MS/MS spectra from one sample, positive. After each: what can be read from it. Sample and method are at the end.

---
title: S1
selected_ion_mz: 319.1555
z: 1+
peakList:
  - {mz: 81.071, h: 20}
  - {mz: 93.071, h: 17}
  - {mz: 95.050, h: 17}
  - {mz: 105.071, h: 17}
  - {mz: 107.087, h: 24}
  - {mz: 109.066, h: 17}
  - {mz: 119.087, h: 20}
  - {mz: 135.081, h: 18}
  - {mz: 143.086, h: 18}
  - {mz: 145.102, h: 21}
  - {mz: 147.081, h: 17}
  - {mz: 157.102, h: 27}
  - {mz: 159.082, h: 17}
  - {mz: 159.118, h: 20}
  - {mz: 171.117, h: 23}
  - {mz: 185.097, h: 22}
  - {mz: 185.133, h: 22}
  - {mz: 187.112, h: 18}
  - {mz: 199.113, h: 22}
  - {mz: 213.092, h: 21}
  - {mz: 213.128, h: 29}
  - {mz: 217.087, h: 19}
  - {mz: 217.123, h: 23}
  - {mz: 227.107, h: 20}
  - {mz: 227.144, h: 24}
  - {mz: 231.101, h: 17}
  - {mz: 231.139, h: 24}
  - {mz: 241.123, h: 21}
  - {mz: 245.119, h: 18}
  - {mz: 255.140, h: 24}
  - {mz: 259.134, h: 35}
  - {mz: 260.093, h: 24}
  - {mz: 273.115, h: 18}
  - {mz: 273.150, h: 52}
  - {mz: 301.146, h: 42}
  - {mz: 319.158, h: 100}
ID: C18H23O5+; most likely C18H22O5 as [M+H]+. No structure assigned. (p = 0.84). RT 370 s.
Fragment ions: 319.158 C18H23O5+ (precursor); 301.146 C18H21O4+ loss of H2O; 273.150 C17H21O3+ loss of CH2O2; 273.115 C16H17O4+ loss of C2H6O; 259.134 C16H19O3+ loss of C2H4O2; 255.140 C17H19O2+ loss of CH2O2 + H2O; 245.119 C15H17O3+ loss of C3H6O2; 241.123 C16H17O2+ loss of C2H6O3; 231.139 C15H19O2+ loss of C3H4O3; 227.144 C16H19O+ loss of C2H4O4; 227.107 C15H15O2+ loss of C3H8O3; 217.123 C14H17O2+; 217.087 C13H13O3+; 213.128 C15H17O+; 213.092 C14H13O2+; 199.113 C14H15O+; 187.112 C13H15O+; 185.133 C14H17+; 185.097 C13H13O+; 171.117 C13H15+; 159.118 C12H15+; 159.082 C11H11O+; 157.102 C12H13+; 147.081 C10H11O+; 145.102 C11H13+; 143.086 C11H11+; 119.087 C9H11+; 109.066 C7H9O+; 107.087 C8H11+; 105.071 C8H9+; 95.050 C6H7O+; 93.071 C7H9+; 81.071 C6H9+

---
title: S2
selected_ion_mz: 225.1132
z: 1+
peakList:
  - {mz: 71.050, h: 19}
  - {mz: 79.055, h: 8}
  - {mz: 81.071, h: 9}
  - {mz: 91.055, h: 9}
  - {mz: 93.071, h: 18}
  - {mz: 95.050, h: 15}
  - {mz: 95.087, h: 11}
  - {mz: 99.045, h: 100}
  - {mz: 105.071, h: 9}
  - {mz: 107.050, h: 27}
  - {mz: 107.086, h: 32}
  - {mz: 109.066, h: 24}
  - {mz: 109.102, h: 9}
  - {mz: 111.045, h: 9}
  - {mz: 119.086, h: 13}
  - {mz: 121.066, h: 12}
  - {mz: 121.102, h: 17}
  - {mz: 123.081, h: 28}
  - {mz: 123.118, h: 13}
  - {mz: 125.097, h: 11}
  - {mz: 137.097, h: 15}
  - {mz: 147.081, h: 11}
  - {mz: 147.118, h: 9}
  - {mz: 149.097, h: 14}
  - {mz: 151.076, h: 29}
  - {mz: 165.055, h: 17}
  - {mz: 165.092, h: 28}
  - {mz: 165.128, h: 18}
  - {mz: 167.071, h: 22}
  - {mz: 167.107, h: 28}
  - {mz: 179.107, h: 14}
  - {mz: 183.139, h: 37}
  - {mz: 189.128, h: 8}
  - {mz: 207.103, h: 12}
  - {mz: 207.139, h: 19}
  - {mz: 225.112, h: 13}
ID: Composition C12H17O4+; not identified further. (p = 0.99). RT 369 s.
Fragment ions: 225.112 C12H17O4+ (precursor); 207.103 C12H15O3+ loss of H2O; 179.107 C11H15O2+ loss of CH2O2; 167.107 C10H15O2+ loss of C2H2O2; 167.071 C9H11O3+ loss of C3H6O; 165.092 C10H13O2+ loss of C2H4O2; 165.055 C9H9O3+ loss of C3H8O; 151.076 C9H11O2+ loss of C3H6O2; 149.097 C10H13O+ loss of C2H4O3; 147.118 C11H15+ loss of CH2O4; 147.081 C10H11O+ loss of C2H6O3; 137.097 C9H13O+ loss of C3H4O3; 125.097 C8H13O+; 123.118 C9H15+; 121.066 C8H9O+; 119.086 C9H11+; 111.045 C6H7O2+; 109.102 C8H13+; 109.066 C7H9O+; 107.086 C8H11+; 107.050 C7H7O+; 105.071 C8H9+; 99.045 C5H7O2+; 95.087 C7H11+; 95.050 C6H7O+; 93.071 C7H9+; 91.055 C7H7+; 81.071 C6H9+; 79.055 C6H7+; 71.050 C4H7O+

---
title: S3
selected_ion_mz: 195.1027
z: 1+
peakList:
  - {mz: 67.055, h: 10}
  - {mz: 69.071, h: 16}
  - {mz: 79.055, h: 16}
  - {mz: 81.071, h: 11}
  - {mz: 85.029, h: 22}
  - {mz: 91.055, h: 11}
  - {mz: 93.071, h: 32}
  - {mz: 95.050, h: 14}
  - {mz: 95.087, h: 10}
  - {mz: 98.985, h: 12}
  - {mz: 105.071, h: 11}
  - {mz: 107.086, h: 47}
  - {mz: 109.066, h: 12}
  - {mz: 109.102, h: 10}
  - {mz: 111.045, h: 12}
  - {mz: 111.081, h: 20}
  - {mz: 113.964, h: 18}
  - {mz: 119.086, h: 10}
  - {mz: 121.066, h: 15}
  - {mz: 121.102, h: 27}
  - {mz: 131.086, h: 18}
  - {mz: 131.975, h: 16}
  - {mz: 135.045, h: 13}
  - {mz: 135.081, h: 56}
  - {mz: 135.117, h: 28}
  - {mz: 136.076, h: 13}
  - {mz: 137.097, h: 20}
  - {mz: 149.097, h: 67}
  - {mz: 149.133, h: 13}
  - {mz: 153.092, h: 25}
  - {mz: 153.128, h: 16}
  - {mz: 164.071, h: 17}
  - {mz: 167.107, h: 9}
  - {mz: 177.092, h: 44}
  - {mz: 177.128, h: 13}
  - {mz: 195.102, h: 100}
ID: Composition C11H15O3+; not identified further. (p = 1.00). RT 372 s.
Fragment ions: 195.102 C11H15O3+ (precursor); 177.092 C11H13O2+ loss of H2O; 167.107 C10H15O2+ loss of CO; 153.092 C9H13O2+ loss of C2H2O; 149.097 C10H13O+ loss of CH2O2; 137.097 C9H13O+ loss of C2H2O2; 135.045 C8H7O2+ loss of C3H8O; 131.086 C10H11+ loss of CH2O2 + H2O; 121.066 C8H9O+ loss of C3H6O2; 119.086 C9H11+ loss of C2H4O3; 111.081 C7H11O+ loss of C4H4O2; 111.045 C6H7O2+ loss of C5H8O; 109.102 C8H13+ loss of C3H2O3; 109.066 C7H9O+ loss of C4H6O2; 107.086 C8H11+ loss of C3H4O3; 105.071 C8H9+ loss of C3H6O3; 95.087 C7H11+; 95.050 C6H7O+; 93.071 C7H9+; 91.055 C7H7+; 85.029 C4H5O2+; 81.071 C6H9+; 79.055 C6H7+; 69.071 C5H9+; 67.055 C5H7+

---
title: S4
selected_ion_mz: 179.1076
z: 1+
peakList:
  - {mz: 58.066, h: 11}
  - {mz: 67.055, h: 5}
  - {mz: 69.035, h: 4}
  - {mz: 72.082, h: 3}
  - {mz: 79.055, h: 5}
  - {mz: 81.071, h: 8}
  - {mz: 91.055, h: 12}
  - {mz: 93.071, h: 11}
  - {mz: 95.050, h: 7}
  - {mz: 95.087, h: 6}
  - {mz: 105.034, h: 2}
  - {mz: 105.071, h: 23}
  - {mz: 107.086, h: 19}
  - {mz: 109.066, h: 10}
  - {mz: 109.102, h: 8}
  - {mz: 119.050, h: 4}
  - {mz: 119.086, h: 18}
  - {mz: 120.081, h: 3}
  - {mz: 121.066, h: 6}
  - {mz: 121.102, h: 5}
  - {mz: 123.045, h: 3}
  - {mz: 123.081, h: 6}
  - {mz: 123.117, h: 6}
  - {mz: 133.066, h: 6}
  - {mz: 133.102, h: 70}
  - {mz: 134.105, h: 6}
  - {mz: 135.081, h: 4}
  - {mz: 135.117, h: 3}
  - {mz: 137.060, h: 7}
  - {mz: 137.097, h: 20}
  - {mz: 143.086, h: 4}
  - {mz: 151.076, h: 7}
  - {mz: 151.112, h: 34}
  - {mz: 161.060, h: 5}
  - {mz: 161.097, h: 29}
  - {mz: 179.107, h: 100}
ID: Composition C11H15O2+; not identified further. (p = 1.00). RT 377 s.
Fragment ions: 179.107 C11H15O2+ (precursor); 161.097 C11H13O+ loss of H2O; 151.112 C10H15O+ loss of CO; 151.076 C9H11O2+ loss of C2H4; 143.086 C11H11+ loss of 2 H2O; 137.097 C9H13O+ loss of C2H2O; 137.060 C8H9O2+ loss of C3H6; 135.117 C10H15+ loss of CO2; 133.066 C9H9O+ loss of C2H6O; 123.117 C9H15+ loss of C2O2; 121.066 C8H9O+ loss of C3H6O; 119.086 C9H11+ loss of C2H4O2; 119.050 C8H7O+ loss of C3H8O; 109.102 C8H13+ loss of C3H2O2; 109.066 C7H9O+ loss of C4H6O; 107.086 C8H11+ loss of C3H4O2; 105.071 C8H9+ loss of C3H6O2; 95.087 C7H11+ loss of C4H4O2; 95.050 C6H7O+ loss of C5H8O; 93.071 C7H9+ loss of C4H6O2; 91.055 C7H7+ loss of C4H8O2; 81.071 C6H9+ loss of C5H6O2; 79.055 C6H7+; 69.035 C4H5O+; 67.055 C5H7+

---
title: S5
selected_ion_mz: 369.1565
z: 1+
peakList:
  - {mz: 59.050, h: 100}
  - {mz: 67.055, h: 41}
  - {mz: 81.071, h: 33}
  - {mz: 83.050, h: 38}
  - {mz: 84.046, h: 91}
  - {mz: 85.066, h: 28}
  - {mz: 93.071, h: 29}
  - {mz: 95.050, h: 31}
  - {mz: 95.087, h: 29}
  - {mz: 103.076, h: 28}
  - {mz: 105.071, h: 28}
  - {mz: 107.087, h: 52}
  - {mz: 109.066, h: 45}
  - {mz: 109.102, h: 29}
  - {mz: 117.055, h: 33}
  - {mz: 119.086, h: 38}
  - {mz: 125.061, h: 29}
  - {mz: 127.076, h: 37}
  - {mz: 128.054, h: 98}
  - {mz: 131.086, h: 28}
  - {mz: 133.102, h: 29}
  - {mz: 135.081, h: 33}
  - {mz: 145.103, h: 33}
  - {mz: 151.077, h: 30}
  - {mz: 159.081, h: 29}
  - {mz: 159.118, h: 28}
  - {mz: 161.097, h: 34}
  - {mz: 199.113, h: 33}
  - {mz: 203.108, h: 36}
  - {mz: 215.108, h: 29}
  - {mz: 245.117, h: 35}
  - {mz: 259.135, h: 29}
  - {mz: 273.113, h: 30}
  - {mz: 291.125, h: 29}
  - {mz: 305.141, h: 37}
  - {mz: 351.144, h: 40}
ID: C18H25O8+; most likely C18H24O8 as [M+H]+. No structure assigned. (p = 0.95). RT 373 s.
Fragment ions: 351.144 C18H23O7+ loss of H2O; 305.141 C17H21O5+ loss of CH2O2 + H2O; 291.125 C16H19O5+ loss of C2H6O3; 273.113 C16H17O4+ loss of C2H8O4; 259.135 C16H19O3+; 245.117 C15H17O3+; 215.108 C14H15O2+; 203.108 C13H15O2+; 199.113 C14H15O+; 161.097 C11H13O+; 159.118 C12H15+; 159.081 C11H11O+; 151.077 C9H11O2+; 145.103 C11H13+; 131.086 C10H11+; 127.076 C7H11O2+; 125.061 C7H9O2+; 119.086 C9H11+; 117.055 C5H9O3+; 109.102 C8H13+; 109.066 C7H9O+; 107.087 C8H11+; 105.071 C8H9+; 103.076 C5H11O2+; 95.087 C7H11+; 95.050 C6H7O+; 93.071 C7H9+; 85.066 C5H9O+; 83.050 C5H7O+; 81.071 C6H9+; 67.055 C5H7+; 59.050 C3H7O+

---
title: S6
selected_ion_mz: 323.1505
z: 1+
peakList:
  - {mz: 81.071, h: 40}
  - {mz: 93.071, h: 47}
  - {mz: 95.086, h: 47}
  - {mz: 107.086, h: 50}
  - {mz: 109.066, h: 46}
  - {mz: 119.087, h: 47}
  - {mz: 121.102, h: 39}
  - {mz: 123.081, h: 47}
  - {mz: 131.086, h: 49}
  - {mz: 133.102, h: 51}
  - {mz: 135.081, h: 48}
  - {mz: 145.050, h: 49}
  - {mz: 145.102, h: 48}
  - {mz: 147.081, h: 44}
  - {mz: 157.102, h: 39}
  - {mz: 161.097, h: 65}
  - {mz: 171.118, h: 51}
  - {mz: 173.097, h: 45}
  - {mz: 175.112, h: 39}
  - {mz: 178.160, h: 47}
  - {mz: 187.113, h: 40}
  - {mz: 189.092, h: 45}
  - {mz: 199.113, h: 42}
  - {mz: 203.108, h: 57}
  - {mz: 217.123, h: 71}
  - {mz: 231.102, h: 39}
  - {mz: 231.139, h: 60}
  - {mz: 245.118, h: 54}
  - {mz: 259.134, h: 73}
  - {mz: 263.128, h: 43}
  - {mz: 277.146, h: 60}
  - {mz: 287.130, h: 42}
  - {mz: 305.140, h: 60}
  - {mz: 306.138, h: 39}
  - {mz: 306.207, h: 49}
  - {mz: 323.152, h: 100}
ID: C17H23O6+; most likely C17H22O6 as [M+H]+. No structure assigned. (p = 0.93). RT 366 s.
Fragment ions: 323.152 C17H23O6+ (precursor); 305.140 C17H21O5+ loss of H2O; 287.130 C17H19O4+ loss of 2 H2O; 277.146 C16H21O4+ loss of CH2O2; 263.128 C15H19O4+ loss of C2H4O2; 259.134 C16H19O3+ loss of CH2O2 + H2O; 245.118 C15H17O3+ loss of C2H6O3; 231.139 C15H19O2+ loss of C2H4O4; 231.102 C14H15O3+ loss of C3H8O3; 217.123 C14H17O2+; 203.108 C13H15O2+; 199.113 C14H15O+; 189.092 C12H13O2+; 187.113 C13H15O+; 175.112 C12H15O+; 173.097 C12H13O+; 171.118 C13H15+; 161.097 C11H13O+; 157.102 C12H13+; 147.081 C10H11O+; 145.102 C11H13+; 145.050 C6H9O4+; 131.086 C10H11+; 119.087 C9H11+; 109.066 C7H9O+; 107.086 C8H11+; 95.086 C7H11+; 93.071 C7H9+; 81.071 C6H9+

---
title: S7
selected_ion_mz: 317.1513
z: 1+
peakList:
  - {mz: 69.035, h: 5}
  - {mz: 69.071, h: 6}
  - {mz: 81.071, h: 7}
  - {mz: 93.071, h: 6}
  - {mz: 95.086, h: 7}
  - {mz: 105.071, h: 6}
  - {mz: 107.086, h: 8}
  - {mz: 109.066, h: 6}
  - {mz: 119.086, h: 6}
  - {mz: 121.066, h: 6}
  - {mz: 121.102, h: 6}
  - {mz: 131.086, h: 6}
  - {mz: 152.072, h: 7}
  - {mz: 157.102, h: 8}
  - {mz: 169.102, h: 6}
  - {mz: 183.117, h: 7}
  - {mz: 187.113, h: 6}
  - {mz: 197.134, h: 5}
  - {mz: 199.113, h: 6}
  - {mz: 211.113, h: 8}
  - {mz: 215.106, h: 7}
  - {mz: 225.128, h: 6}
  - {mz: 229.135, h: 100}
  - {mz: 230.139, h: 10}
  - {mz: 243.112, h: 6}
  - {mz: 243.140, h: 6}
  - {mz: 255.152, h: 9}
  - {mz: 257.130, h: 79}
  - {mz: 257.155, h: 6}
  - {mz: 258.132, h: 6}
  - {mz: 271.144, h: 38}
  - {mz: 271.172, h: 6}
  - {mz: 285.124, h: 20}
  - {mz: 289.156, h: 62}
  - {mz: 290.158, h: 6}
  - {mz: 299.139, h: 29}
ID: Composition C17H21N2O4+; not identified further. (p = 0.99). RT 371 s.
Fragment ions: 299.139 C17H19N2O3+ loss of H2O; 289.156 C16H21N2O3+ loss of CO; 285.124 C16H17N2O3+ loss of CH4O; 257.130 C15H17N2O2+ loss of C2H4O2; 255.152 C16H19N2O+ loss of CH2O3; 243.140 C16H19O2+ loss of CH2N2O2; 229.135 C14H17N2O+ loss of C3H4O3; 225.128 C16H17O+ loss of CH4N2O3; 211.113 C15H15O+; 199.113 C14H15O+; 197.134 C15H17+; 187.113 C13H15O+; 183.117 C14H15+; 169.102 C13H13+; 157.102 C12H13+; 152.072 C8H10NO2+; 131.086 C10H11+; 121.066 C8H9O+; 119.086 C9H11+; 109.066 C7H9O+; 107.086 C8H11+; 105.071 C8H9+; 95.086 C7H11+; 93.071 C7H9+; 81.071 C6H9+; 69.071 C5H9+; 69.035 C4H5O+

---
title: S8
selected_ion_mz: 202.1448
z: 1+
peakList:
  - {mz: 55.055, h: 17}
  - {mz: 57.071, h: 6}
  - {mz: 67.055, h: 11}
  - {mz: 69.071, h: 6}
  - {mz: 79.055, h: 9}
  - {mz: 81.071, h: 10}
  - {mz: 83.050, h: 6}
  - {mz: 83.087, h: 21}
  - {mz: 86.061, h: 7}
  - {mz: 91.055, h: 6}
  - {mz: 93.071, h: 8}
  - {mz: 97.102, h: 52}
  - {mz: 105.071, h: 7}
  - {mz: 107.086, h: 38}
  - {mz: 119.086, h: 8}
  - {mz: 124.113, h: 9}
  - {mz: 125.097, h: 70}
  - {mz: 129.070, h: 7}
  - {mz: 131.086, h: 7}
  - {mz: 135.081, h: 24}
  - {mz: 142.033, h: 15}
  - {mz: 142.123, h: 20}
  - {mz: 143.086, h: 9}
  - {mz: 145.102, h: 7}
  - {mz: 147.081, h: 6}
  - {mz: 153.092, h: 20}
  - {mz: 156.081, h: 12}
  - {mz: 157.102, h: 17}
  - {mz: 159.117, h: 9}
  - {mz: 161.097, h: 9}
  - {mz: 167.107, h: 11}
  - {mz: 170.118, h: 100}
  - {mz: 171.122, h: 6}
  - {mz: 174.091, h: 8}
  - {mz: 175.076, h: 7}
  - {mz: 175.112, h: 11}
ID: C10H20NO3+; most likely C10H19NO3 as [M+H]+. No structure assigned. Class: Fatty Acyls. (p = 0.94). RT 375 s.
Candidates for C10H19NO3 [M+H]+, with the chance of each: methyl 9-amino-9-oxononanoate, COC(=O)CCCCCCCC(N)=O 0.42; 10-amino-10-oxodecanoic acid, NC(=O)CCCCCCCCC(=O)O 0.03; 8-amino-3,6-dimethyl-8-oxooctanoic acid, CC(CCC(C)CC(=O)O)CC(N)=O 0.03; something else 0.52
Fragment ions: 170.118 C9H16NO2+ loss of CH4O; 167.107 C10H15O2+ loss of H2O + NH3; 153.092 C9H13O2+ loss of CH7NO; 142.123 C8H16NO+ loss of C2H4O2; 131.086 C10H11+ loss of H9NO3; 125.097 C8H13O+ loss of C2H7NO2; 124.113 C8H14N+ loss of C2H6O3; 119.086 C9H11+ loss of CH9NO3; 107.086 C8H11+ loss of C2H9NO3; 105.071 C8H9+ loss of C2H11NO3; 97.102 C7H13+; 93.071 C7H9+; 91.055 C7H7+; 86.061 C4H8NO+; 83.087 C6H11+; 83.050 C5H7O+; 81.071 C6H9+; 79.055 C6H7+; 69.071 C5H9+; 67.055 C5H7+; 57.071 C4H9+; 55.055 C4H7+

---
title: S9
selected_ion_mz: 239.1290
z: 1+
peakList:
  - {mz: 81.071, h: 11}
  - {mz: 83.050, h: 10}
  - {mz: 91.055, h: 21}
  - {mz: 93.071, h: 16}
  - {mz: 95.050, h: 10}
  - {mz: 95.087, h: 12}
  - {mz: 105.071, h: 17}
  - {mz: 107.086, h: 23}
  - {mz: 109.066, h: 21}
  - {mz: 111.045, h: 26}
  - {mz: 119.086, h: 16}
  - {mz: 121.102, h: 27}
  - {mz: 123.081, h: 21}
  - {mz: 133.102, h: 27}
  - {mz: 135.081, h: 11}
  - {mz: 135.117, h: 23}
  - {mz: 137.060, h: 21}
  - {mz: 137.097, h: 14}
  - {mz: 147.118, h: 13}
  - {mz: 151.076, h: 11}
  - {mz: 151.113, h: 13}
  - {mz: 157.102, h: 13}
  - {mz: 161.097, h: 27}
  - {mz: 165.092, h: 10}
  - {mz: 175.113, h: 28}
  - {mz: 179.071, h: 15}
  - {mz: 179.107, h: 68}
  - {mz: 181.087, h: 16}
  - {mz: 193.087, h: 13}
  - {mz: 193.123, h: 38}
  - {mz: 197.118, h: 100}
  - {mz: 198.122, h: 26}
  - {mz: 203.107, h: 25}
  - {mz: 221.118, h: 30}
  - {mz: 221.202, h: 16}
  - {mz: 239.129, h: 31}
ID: C13H19O4+; most likely C13H18O4 as [M+H]+. No structure assigned. (p = 0.89). RT 372 s.
Fragment ions: 239.129 C13H19O4+ (precursor); 221.118 C13H17O3+ loss of H2O; 203.107 C13H15O2+ loss of 2 H2O; 197.118 C11H17O3+ loss of C2H2O; 193.123 C12H17O2+ loss of CH2O2; 193.087 C11H13O3+ loss of C2H6O; 181.087 C10H13O3+ loss of C3H6O; 179.107 C11H15O2+ loss of C2H4O2; 179.071 C10H11O3+ loss of C3H8O; 175.113 C12H15O+ loss of CH2O2 + H2O; 165.092 C10H13O2+ loss of C3H6O2; 161.097 C11H13O+ loss of C2H6O3; 157.102 C12H13+ loss of CH6O4; 151.113 C10H15O+ loss of C3H4O3; 151.076 C9H11O2+ loss of C4H8O2; 147.118 C11H15+ loss of C2H4O4; 137.097 C9H13O+; 137.060 C8H9O2+; 135.117 C10H15+; 119.086 C9H11+; 111.045 C6H7O2+; 109.066 C7H9O+; 107.086 C8H11+; 105.071 C8H9+; 95.087 C7H11+; 95.050 C6H7O+; 93.071 C7H9+; 91.055 C7H7+; 83.050 C5H7O+; 81.071 C6H9+

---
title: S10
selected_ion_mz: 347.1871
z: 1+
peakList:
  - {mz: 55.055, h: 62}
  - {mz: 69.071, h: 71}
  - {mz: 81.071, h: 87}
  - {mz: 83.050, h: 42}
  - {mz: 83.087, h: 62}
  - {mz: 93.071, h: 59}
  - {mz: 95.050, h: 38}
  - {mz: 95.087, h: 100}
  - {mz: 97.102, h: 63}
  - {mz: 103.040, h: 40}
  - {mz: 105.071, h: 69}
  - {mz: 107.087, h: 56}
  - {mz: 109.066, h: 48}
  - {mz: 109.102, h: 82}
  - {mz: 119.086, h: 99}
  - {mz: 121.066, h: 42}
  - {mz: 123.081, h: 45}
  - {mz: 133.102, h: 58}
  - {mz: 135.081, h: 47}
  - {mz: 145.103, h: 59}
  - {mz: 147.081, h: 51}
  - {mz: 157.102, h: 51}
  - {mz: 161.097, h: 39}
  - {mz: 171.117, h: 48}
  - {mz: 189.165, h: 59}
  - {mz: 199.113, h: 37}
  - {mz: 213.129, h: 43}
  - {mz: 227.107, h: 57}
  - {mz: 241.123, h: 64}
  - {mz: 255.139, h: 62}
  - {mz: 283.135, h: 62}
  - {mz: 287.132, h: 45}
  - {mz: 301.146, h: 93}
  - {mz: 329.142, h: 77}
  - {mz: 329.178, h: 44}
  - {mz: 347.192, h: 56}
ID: Composition C20H27O5+; not identified further. (p = 1.00). RT 373 s.
Fragment ions: 329.178 C20H25O4+ loss of H2O; 301.146 C18H21O4+ loss of C2H6O; 283.135 C18H19O3+ loss of C2H8O2; 255.139 C17H19O2+ loss of C3H8O3; 241.123 C16H17O2+; 227.107 C15H15O2+; 213.129 C15H17O+; 199.113 C14H15O+; 189.165 C14H21+; 171.117 C13H15+; 161.097 C11H13O+; 157.102 C12H13+; 147.081 C10H11O+; 121.066 C8H9O+; 119.086 C9H11+; 109.102 C8H13+; 109.066 C7H9O+; 107.087 C8H11+; 105.071 C8H9+; 103.040 C4H7O3+; 97.102 C7H13+; 95.087 C7H11+; 95.050 C6H7O+; 93.071 C7H9+; 83.087 C6H11+; 83.050 C5H7O+; 81.071 C6H9+; 69.071 C5H9+; 55.055 C4H7+

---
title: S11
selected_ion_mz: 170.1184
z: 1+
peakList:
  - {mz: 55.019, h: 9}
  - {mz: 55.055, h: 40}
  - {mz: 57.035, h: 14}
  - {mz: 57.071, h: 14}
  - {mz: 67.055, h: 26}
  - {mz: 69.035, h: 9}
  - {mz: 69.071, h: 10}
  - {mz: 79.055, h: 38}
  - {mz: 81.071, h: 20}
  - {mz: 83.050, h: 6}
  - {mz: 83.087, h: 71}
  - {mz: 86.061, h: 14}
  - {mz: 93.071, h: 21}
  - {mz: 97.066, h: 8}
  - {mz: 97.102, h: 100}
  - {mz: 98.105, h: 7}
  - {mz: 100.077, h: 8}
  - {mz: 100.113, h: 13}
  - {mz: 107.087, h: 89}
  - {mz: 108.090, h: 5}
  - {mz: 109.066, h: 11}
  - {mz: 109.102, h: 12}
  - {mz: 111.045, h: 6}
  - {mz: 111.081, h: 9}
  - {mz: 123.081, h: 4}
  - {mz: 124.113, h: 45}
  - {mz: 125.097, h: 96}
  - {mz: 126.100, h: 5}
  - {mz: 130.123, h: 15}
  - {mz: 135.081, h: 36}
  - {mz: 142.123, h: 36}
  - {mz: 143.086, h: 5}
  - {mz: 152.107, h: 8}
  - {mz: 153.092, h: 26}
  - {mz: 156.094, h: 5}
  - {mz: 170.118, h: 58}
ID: Composition C9H16NO2+; not identified further. (p = 1.00). RT 370 s.
Candidates for C9H17NO3 [M+H-H2O]+, with the chance of each: 9-amino-9-oxononanoic acid, NC(=O)CCCCCCCC(=O)O 0.10; something else 0.90
Fragment ions: 170.118 C9H16NO2+ (precursor); 153.092 C9H13O2+ loss of NH3; 152.107 C9H14NO+ loss of H2O; 142.123 C8H16NO+ loss of CO; 125.097 C8H13O+ loss of CH3NO; 124.113 C8H14N+ loss of CH2O2; 111.081 C7H11O+ loss of C2H5NO; 111.045 C6H7O2+ loss of C3H9N; 109.102 C8H13+ loss of CH3NO2; 109.066 C7H9O+ loss of C2H7NO; 107.087 C8H11+ loss of CH5NO2; 100.113 C6H14N+ loss of C3H2O2; 100.077 C5H10NO+ loss of C4H6O; 97.102 C7H13+ loss of C2H3NO2; 97.066 C6H9O+ loss of C3H7NO; 93.071 C7H9+ loss of C2H7NO2; 86.061 C4H8NO+ loss of C5H8O; 83.087 C6H11+ loss of C3H5NO2; 83.050 C5H7O+ loss of C4H9NO; 81.071 C6H9+ loss of C3H7NO2; 79.055 C6H7+ loss of C3H9NO2; 69.071 C5H9+; 69.035 C4H5O+; 67.055 C5H7+; 57.071 C4H9+; 57.035 C3H5O+; 55.055 C4H7+; 55.019 C3H3O+

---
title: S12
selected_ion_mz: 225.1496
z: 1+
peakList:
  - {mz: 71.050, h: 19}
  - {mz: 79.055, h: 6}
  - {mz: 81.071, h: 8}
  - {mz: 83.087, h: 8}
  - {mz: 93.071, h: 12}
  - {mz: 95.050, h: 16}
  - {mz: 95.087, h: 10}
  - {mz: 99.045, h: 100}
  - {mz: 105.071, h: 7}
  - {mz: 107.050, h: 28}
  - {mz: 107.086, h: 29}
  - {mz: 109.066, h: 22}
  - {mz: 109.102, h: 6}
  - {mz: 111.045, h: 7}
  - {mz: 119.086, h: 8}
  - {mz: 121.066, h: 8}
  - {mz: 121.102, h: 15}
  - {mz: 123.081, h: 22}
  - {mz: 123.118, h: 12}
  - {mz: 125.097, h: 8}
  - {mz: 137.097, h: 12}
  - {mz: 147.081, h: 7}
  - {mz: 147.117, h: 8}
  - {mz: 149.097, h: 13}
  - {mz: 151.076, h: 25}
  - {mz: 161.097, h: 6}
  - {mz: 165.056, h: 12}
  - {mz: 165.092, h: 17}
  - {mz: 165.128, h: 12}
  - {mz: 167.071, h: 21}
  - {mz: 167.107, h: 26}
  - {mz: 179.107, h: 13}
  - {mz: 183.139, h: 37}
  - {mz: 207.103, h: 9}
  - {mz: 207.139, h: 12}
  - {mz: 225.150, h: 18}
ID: Composition C13H21O3+; not identified further. (p = 1.00). RT 367 s.
Fragment ions: 225.150 C13H21O3+ (precursor); 207.139 C13H19O2+ loss of H2O; 183.139 C11H19O2+ loss of C2H2O; 179.107 C11H15O2+ loss of C2H6O; 167.107 C10H15O2+ loss of C3H6O; 167.071 C9H11O3+ loss of C4H10; 165.128 C11H17O+ loss of C2H4O2; 165.092 C10H13O2+ loss of C3H8O; 161.097 C11H13O+ loss of C2H8O2; 151.076 C9H11O2+ loss of C4H10O; 149.097 C10H13O+ loss of C3H8O2; 147.117 C11H15+ loss of C2H6O3; 147.081 C10H11O+ loss of C3H10O2; 137.097 C9H13O+ loss of C4H8O2; 125.097 C8H13O+; 123.118 C9H15+; 121.066 C8H9O+; 119.086 C9H11+; 111.045 C6H7O2+; 109.102 C8H13+; 109.066 C7H9O+; 107.086 C8H11+; 107.050 C7H7O+; 105.071 C8H9+; 99.045 C5H7O2+; 95.087 C7H11+; 95.050 C6H7O+; 93.071 C7H9+; 83.087 C6H11+; 81.071 C6H9+; 79.055 C6H7+; 71.050 C4H7O+

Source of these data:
Listed for the study as a whole: Synechococcus, environmental samples
Mass spectrometer: Q Exactive
Run details: method: Pos mode, MS2
Dataset: Dissolved organic matter and algal extract Interlab Study 2021
